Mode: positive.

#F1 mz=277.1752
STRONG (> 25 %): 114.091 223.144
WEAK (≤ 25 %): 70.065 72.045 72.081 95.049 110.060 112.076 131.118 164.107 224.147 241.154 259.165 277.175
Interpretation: Tentative composition C12H25N2O5+. It comes off at 18 s.
Annotated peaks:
- 70.065 C4H8N+
- 72.081 C4H10N+
- 110.060 C6H8NO+
- 112.076 C6H10NO+
- 114.091 C6H12NO+
- 131.118 C6H15N2O+
- 164.107 C10H14NO+
- 223.144 C12H19N2O2+ loss of 3 H2O
- 241.154 C12H21N2O3+ loss of 2 H2O
- 259.165 C12H23N2O4+ loss of H2O
- 277.175 C12H25N2O5+ (precursor)

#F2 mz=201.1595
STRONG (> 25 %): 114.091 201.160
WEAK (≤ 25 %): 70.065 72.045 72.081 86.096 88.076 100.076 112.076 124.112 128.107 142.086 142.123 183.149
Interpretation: The ion is C10H21N2O2+. It comes off at 18 s.
Annotated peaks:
- 70.065 C4H8N+
- 72.045 C3H6NO+
- 72.081 C4H10N+
- 86.096 C5H12N+
- 100.076 C5H10NO+
- 114.091 C6H12NO+ loss of C4H9NO
- 128.107 C7H14NO+ loss of C3H7NO
- 142.086 C7H12NO2+ loss of C3H9N
- 142.123 C8H16NO+ loss of C2H5NO
- 183.149 C10H19N2O+ loss of H2O
- 201.160 C10H21N2O2+ (precursor)

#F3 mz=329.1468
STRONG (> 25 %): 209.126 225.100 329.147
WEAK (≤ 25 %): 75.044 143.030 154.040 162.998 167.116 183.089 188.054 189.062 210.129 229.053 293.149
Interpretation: C16H22N2NaO4+; most likely C16H22N2O4 as [M+Na]+. No structure assigned. It comes off at 18 s.
Annotated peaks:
- 75.044 C3H7O2+
- 143.030 C4H8NaO4+
- 167.116 C7H16N2NaO+
- 183.089 C10H12N2Na+
- 209.126 C9H18N2NaO2+
- 225.100 C12H14N2NaO+
- 293.149 C15H21N2O4+ loss of CHNa
- 329.147 C16H22N2NaO4+ (precursor)
Possible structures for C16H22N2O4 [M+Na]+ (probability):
- CC1OC(NCCc2c[nH]c3ccccc23)C(O)C(O)C1O (in silico), p=0.14
- none of these, p=0.86

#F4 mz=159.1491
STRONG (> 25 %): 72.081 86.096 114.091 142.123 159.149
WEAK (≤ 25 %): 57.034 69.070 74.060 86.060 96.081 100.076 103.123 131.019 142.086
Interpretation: C8H19N2O+; most likely C8H18N2O as [M+H]+. No structure assigned. It comes off at 18 s.
Annotated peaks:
- 57.034 C3H5O+
- 72.081 C4H10N+ loss of C4H9NO
- 86.060 C4H8NO+ loss of C4H11N
- 86.096 C5H12N+ loss of C3H7NO
- 96.081 C6H10N+ loss of C2H9NO
- 114.091 C6H12NO+ loss of C2H7N
- 142.123 C8H16NO+ loss of NH3
- 159.149 C8H19N2O+ (precursor)
Possible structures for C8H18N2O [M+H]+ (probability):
- C3:0 Cadaverine, CCC(=O)NCCCCCN, p=0.23
- none of these, p=0.77

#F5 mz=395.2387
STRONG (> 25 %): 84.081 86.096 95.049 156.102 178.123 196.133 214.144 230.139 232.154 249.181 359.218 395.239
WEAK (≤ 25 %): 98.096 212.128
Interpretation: C17H35N2O8+; most likely C17H34N2O8 as [M+H]+. No structure assigned. It comes off at 19 s.
Annotated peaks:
- 84.081 C5H10N+
- 86.096 C5H12N+
- 95.049 C6H7O+
- 98.096 C6H12N+
- 156.102 C8H14NO2+
- 178.123 C11H16NO+
- 196.133 C11H18NO2+
- 212.128 C11H18NO3+
- 214.144 C11H20NO3+
- 230.139 C11H20NO4+
- 232.154 C11H22NO4+
- 249.181 C11H25N2O4+
- 359.218 C17H31N2O6+ loss of 2 H2O
- 395.239 C17H35N2O8+ (precursor)

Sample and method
Sample origin: Homo sapiens
Mass spectrometer: Q Exactive
Study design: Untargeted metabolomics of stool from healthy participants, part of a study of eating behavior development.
Clinical group: healthy
Method: C18 RP-UHPLC, Q Exactive, positive mode
Material: stool
Extract: ethanol-water (9:1)
Dataset: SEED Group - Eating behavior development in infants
